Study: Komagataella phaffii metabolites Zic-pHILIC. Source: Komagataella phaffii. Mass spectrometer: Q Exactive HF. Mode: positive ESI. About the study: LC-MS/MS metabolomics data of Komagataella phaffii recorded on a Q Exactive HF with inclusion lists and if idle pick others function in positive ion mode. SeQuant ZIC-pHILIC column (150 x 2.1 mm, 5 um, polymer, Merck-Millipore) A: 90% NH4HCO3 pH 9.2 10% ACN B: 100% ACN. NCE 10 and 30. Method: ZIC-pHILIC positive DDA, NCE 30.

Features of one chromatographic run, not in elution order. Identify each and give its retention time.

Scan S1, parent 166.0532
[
{56.0497, 170} (C3H6N+)
{74.0237, 999} (C2H4NO2+ (C3H8OS lost))
{74.0600, 18} (C3H8NO+ (C2H4O2S lost))
{75.0263, 281}
{102.0550, 185} (C4H8NO2+ from *CCC(N)C(=O)O)
{131.0162, 10}
{149.0267, 208} (C5H9O3S+ (NH3 lost))
{166.0533, 285} (C5H12NO3S+ precursor)
]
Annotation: [M+H]+, C5H11NO3S, CS(=O)CCC(N)C(=O)O, Methionine sulfoxide [level 2]. It comes off at 3.2 min.

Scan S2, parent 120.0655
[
{56.0497, 409} (C3H6N+ (CH2O2 + H2O lost))
{57.0337, 19}
{74.0601, 999} (C3H8NO+ (CH2O2 lost))
{84.0444, 40}
{102.0550, 311} (C4H8NO2+ (H2O lost))
{120.0656, 74} (C4H10NO3+ precursor)
]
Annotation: Likely formula C4H9NO3 ([M+H]+, ion C4H10NO3+). Confidence 1.00. It comes off at 3.6 min.
Structure candidates for C4H9NO3 [M+H]+, most likely first: threonine, CC(O)C(N)C(=O)O: 0.16 | not listed: 0.84

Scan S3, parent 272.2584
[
{57.0701, 6}
{80.9813, 6}
{85.1011, 6}
{90.0914, 37} (C4H12NO+)
{95.0855, 6}
{109.1012, 7}
{113.0960, 14} (C7H13O+)
{127.1118, 10} (C8H15O+)
{183.1744, 234} (C12H23O+ (C4H11NO lost))
{272.2585, 999} (C16H34NO2+ precursor)
]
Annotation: Composition C16H34NO2+; not identified further. Confidence 0.98. It comes off at 3.2 min.

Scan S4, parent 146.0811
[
{67.0544, 125} (C5H7+ (CH5NO3 lost))
{72.0808, 223} (C4H10N+ (C2H2O3 lost))
{86.0600, 79} (C4H8NO+ (C2H4O2 lost))
{87.0442, 77} (C4H7O2+ (C2H5NO lost))
{110.0601, 326} (C6H8NO+ (2 H2O lost))
{111.0441, 291} (C6H7O2+ (H2O + NH3 lost))
{112.1120, 92}
{128.0706, 999} (C6H10NO2+ (H2O lost))
{129.0546, 131} (C6H9O3+ (NH3 lost))
{146.0813, 118} (C6H12NO3+ precursor)
]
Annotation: Likely formula C6H11NO3 ([M+H]+, ion C6H12NO3+). Confidence 0.82. It comes off at 2.6 min.

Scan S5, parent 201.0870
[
{70.0652, 6}
{88.0392, 7}
{111.0917, 309} (C6H11N2+ (C2H2O4 lost))
{114.0550, 108} (C5H8NO2+ (C3H5NO2 lost))
{129.1022, 10}
{155.0815, 107} (C7H11N2O2+ (CH2O2 lost))
{201.0871, 999} (C8H13N2O4+ precursor)
]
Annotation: Likely formula C8H12N2O4 ([M+H]+, ion C8H13N2O4+). Confidence 0.73. It comes off at 3.2 min.
Structure candidates for C8H12N2O4 [M+H]+, most likely first: 1,4,5,6,7,8-hexahydro-1,3-diazocine-2,8-dicarboxylic acid, O=C(O)C1=NCCCCC(C(=O)O)N1: 0.23 | not listed: 0.77

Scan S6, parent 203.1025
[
{95.0604, 45} (C5H7N2+)
{109.0760, 88} (C6H9N2+ (C2H6O4 lost))
{123.0553, 33}
{125.0710, 482} (C6H9N2O+ (C2H6O3 lost))
{137.0710, 38}
{139.0865, 66} (C7H11N2O+ (CH2O2 + H2O lost))
{155.0815, 430} (C7H11N2O2+ (CH4O2 lost))
{167.0815, 999} (C8H11N2O2+ (2 H2O lost))
{185.0921, 491} (C8H13N2O3+ (H2O lost))
{203.1027, 256} (C8H15N2O4+ precursor)
]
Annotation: Likely formula C8H14N2O4 ([M+H]+, ion C8H15N2O4+). Confidence 0.99. It comes off at 2.9 min.
Structure candidates for C8H14N2O4 [M+H]+, most likely first: Cc1ncc(C(O)C(O)C(O)CO)[nH]1 (in silico): 0.12 | Cn1cnc(C(O)C(O)C(O)CO)c1 (in silico): 0.03 | not listed: 0.85

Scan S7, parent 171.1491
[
{58.0653, 341} (C3H8N+)
{82.0651, 13}
{96.0808, 72} (C6H10N+ (C3H9NO lost))
{113.1073, 36} (C6H13N2+ (C3H6O lost))
{114.0913, 28} (C6H12NO+ (C3H7N lost))
{125.1074, 12}
{136.1121, 10}
{153.1386, 47} (C9H17N2+ (H2O lost))
{154.1226, 106} (C9H16NO+ (NH3 lost))
{171.1492, 999} (C9H19N2O+ precursor)
]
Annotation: Likely formula C9H18N2O ([M+H]+, ion C9H19N2O+). Confidence 0.98. It comes off at 2.6 min.
Structure candidates for C9H18N2O [M+H]+, most likely first: CC1(C)CC(=NO)CC(C)(C)N1: 0.38 | not listed: 0.62

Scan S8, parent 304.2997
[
{58.0654, 46} (C3H8N+)
{91.0543, 227} (C7H7+)
{212.2374, 215} (C14H30N+ (C7H8 lost))
{304.2999, 999} (C21H38N+ precursor)
]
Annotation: [M]+ of C21H38N: Benzododecinium, CCCCCCCCCCCC[N+](C)(C)Cc1ccccc1, or an isomer much like it. Confidence 0.96. It comes off at 2.5 min.
Structure candidates for C21H38N [M]+, most likely first: Benzododecinium, CCCCCCCCCCCC[N+](C)(C)Cc1ccccc1: 0.96 | not listed: 0.04

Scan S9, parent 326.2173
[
{70.0652, 59} (C4H8N+)
{72.0809, 10}
{88.0757, 17}
{89.0597, 15}
{114.0914, 94} (C6H12NO+)
{132.1020, 237} (C6H14NO2+)
{176.1283, 420} (C8H18NO3+)
{220.1545, 275} (C10H22NO4+)
{264.1808, 53} (C12H26NO5+ (C2H6O2 lost))
{326.2176, 999} (C14H32NO7+ precursor)
]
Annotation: Likely formula C14H31NO7 ([M+H]+, ion C14H32NO7+). Confidence 0.95. It comes off at 2.7 min.
Structure candidates for C14H31NO7 [M+H]+, most likely first: OCCOCCOCCNCCOCCOCCOCCO: 0.41 | OCCOCCOCCN(CCOCCO)CCOCCO: 0.21 | 2-[bis[2-[2-(2-hydroxyethoxy)ethoxy]ethyl]amino]ethanol, OCCOCCOCCN(CCO)CCOCCOCCO: 0.12 | OCCOCCNCCOCCOCCOCCOCCO: 0.04 | OCCOCCOCCOCCN(CCO)CCOCCO: 0.04 | not listed: 0.18

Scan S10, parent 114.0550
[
{55.0181, 233} (C3H3O+ (C2H5NO lost))
{56.0497, 19}
{60.0446, 28}
{68.0496, 206} (C4H6N+ (CH2O2 lost))
{72.0444, 45} (C3H6NO+ (C2H2O lost))
{74.0103, 15}
{86.0600, 999} (C4H8NO+ (CO lost))
{96.0443, 97} (C5H6NO+ (H2O lost))
{97.0283, 37}
{114.0550, 400} (C5H8NO2+ precursor)
]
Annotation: Composition C5H8NO2+; not identified further. Confidence 1.00. It comes off at 3.0 min.

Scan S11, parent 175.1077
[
{87.0440, 21}
{102.0549, 18}
{112.0757, 527} (C6H10NO+ (CH5NO2 lost))
{129.1022, 248} (C6H13N2O+ (CH2O2 lost))
{130.0499, 393} (C5H8NO3+ (C2H7N lost))
{130.0862, 21}
{139.1808, 13}
{158.0600, 15}
{158.0813, 999} (C7H12NO3+ (NH3 lost))
{175.1078, 299} (C7H15N2O3+ precursor)
]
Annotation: Likely formula C7H14N2O3 ([M+H]+, ion C7H15N2O3+). Confidence 0.70. It comes off at 2.8 min.
Structure candidates for C7H14N2O3 [M+H]+, most likely first: N-Alpha-Acetyl-Ornithine, CC(=O)NC(CCCN)C(=O)O: 0.20 | Glutamine, N-ethyl-, CCNC(CCC(N)=O)C(=O)O: 0.03 | not listed: 0.77

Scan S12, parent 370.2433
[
{70.0652, 48} (C4H8N+)
{89.0597, 21} (C4H9O2+)
{114.0914, 122} (C6H12NO+)
{132.1020, 198} (C6H14NO2+)
{176.1282, 318} (C8H18NO3+)
{220.1544, 213} (C10H22NO4+)
{264.1808, 115} (C12H26NO5+)
{303.1197, 29}
{308.2064, 46} (C14H30NO6+ (C2H6O2 lost))
{370.2436, 999} (C16H36NO8+ precursor)
]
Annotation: Likely formula C16H35NO8 ([M+H]+, ion C16H36NO8+). Confidence 0.91. It comes off at 2.5 min.
Structure candidates for C16H35NO8 [M+H]+, most likely first: OCCOCCOCCNCCOCCOCCOCCOCCO: 0.30 | OCCOCCOCCN(CCOCCO)CCOCCOCCO: 0.19 | OCCOCCNCCOCCOCCOCCOCCOCCO: 0.07 | not listed: 0.44

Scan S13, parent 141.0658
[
{81.0448, 103} (C4H5N2+ (C2H4O2 lost))
{82.0526, 41}
{83.0605, 7}
{95.0604, 212} (C5H7N2+ (CH2O2 lost))
{111.0554, 614} (C5H7N2O+ (CH2O lost))
{123.0553, 710} (C6H7N2O+ (H2O lost))
{123.0801, 8}
{133.1673, 7}
{141.0659, 999} (C6H9N2O2+ precursor)
]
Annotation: Likely formula C6H8N2O2 ([M+H]+, ion C6H9N2O2+). Confidence 0.97. It comes off at 2.7 min.
Structure candidates for C6H8N2O2 [M+H]+, most likely first: 2-hydroxy-3-(1H-imidazol-5-yl)propanal, O=CC(O)Cc1cnc[nH]1: 0.24 | imidazole propionate, O=C(O)CCc1c[nH]cn1: 0.03 | not listed: 0.73

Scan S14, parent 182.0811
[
{77.9667, 10}
{91.0543, 18} (C7H7+ (C2H5NO3 lost))
{109.0761, 22}
{119.0492, 103} (C8H7O+ (CH5NO2 lost))
{123.0440, 267} (C7H7O2+ (C2H5NO lost))
{136.0468, 12}
{136.0758, 999} (C8H10NO+ (CH2O2 lost))
{147.0440, 191} (C9H7O2+ (H2O + NH3 lost))
{165.0547, 632} (C9H9O3+ (NH3 lost))
{182.0813, 84} (C9H12NO3+ precursor)
]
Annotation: Tyrosine, C9H11NO3, [M+H]+, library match (level 2). SMILES NC(Cc1ccc(O)cc1)C(=O)O. It comes off at 3.1 min.

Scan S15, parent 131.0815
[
{58.0654, 55} (C3H8N+ (C2H3NO2 lost))
{63.0152, 22}
{84.0808, 32}
{85.0761, 533} (C4H9N2+ (CH2O2 lost))
{85.0842, 177}
{86.0600, 126} (C4H8NO+ (CH3NO lost))
{90.0550, 412} (C3H8NO2+ (C2H3N lost))
{113.0709, 26} (C5H9N2O+ (H2O lost))
{114.0550, 251} (C5H8NO2+ (NH3 lost))
{131.0815, 999} (C5H11N2O2+ precursor)
]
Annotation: Composition C5H11N2O2+; not identified further. Likely class: Carboxylic acids and derivatives. Confidence 1.00. It comes off at 2.9 min.

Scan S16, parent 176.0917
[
{84.0444, 34} (C4H6NO+ (C3H8O3 lost))
{85.0284, 27} (C4H5O2+ (C3H9NO2 lost))
{88.0325, 23}
{112.0757, 720} (C6H10NO+ (CH2O2 + H2O lost))
{118.0863, 216}
{130.0863, 901} (C6H12NO2+ (CH2O2 lost))
{131.0338, 29} (C5H7O4+ (C2H7N lost))
{158.0603, 42}
{158.0812, 503} (C7H12NO3+ (H2O lost))
{176.0918, 999} (C7H14NO4+ precursor)
]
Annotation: C7H13NO4, [M+H]+, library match (level 2). SMILES CCNC(CCC(=O)O)C(=O)O. It comes off at 2.6 min.

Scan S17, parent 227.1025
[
{110.0714, 14}
{136.0631, 34}
{149.0710, 421} (C8H9N2O+ (C2H6O3 lost))
{154.0737, 448} (C7H10N2O2+•)
{163.0866, 39} (C9H11N2O+ (CH2O2 + H2O lost))
{167.0816, 80} (C8H11N2O2+ (C2H4O2 lost))
{181.0971, 32} (C9H13N2O2+ (CH2O2 lost))
{191.0816, 661} (C10H11N2O2+ (2 H2O lost))
{209.0922, 233} (C10H13N2O3+ (H2O lost))
{227.1027, 999} (C10H15N2O4+ precursor)
]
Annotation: Likely formula C10H14N2O4 ([M+H]+, ion C10H15N2O4+). Confidence 0.81. It comes off at 2.9 min.

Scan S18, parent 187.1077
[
{95.0604, 41} (C5H7N2+ (C3H8O3 lost))
{109.0760, 122} (C6H9N2+ (C2H6O3 lost))
{123.0916, 33} (C7H11N2+ (CH2O2 + H2O lost))
{125.0710, 10} (C6H9N2O+ (C2H6O2 lost))
{139.0866, 49} (C7H11N2O+ (CH4O2 lost))
{151.0866, 146} (C8H11N2O+ (2 H2O lost))
{169.0971, 204} (C8H13N2O2+ (H2O lost))
{187.1077, 999} (C8H15N2O3+ precursor)
]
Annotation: Likely formula C8H14N2O3 ([M+H]+, ion C8H15N2O3+). Confidence 0.92. It comes off at 2.9 min.

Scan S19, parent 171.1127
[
{58.0653, 253} (C3H8N+)
{72.0444, 26} (C3H6NO+ (C5H9NO lost))
{89.0709, 30} (C3H9N2O+ (C5H6O lost))
{96.0808, 62} (C6H10N+ (C2H5NO2 lost))
{113.1073, 22} (C6H13N2+ (C2H2O2 lost))
{114.0913, 38} (C6H12NO+ (C2H3NO lost))
{125.1073, 225} (C7H13N2+ (CH2O2 lost))
{153.1387, 34}
{154.1226, 72}
{171.1128, 999} (C8H15N2O2+ precursor)
]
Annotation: Composition C8H15N2O2+; not identified further. Confidence 0.99. It comes off at 3.1 min.

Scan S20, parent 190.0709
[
{84.0444, 144} (C4H6NO+)
{90.0914, 45}
{102.0550, 135} (C4H8NO2+ (C3H4O3 lost))
{116.0706, 27}
{126.0549, 25}
{130.0499, 999} (C5H8NO3+ from *CC(N=C(C)O)C(=O)O)
{144.0656, 47} (C6H10NO3+ (CH2O2 lost))
{148.0605, 223} (C5H10NO4+ (C2H2O lost))
{172.0606, 41} (C7H10NO4+ (H2O lost))
{173.0710, 213}
]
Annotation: N-acetyl-dl-glutamic acid, C7H11NO5, [M+H]+, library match (level 2). SMILES CC(O)=NC(CCC(=O)O)C(=O)O A positional isomer or stereoisomer could give the same spectrum. It comes off at 3.5 min.
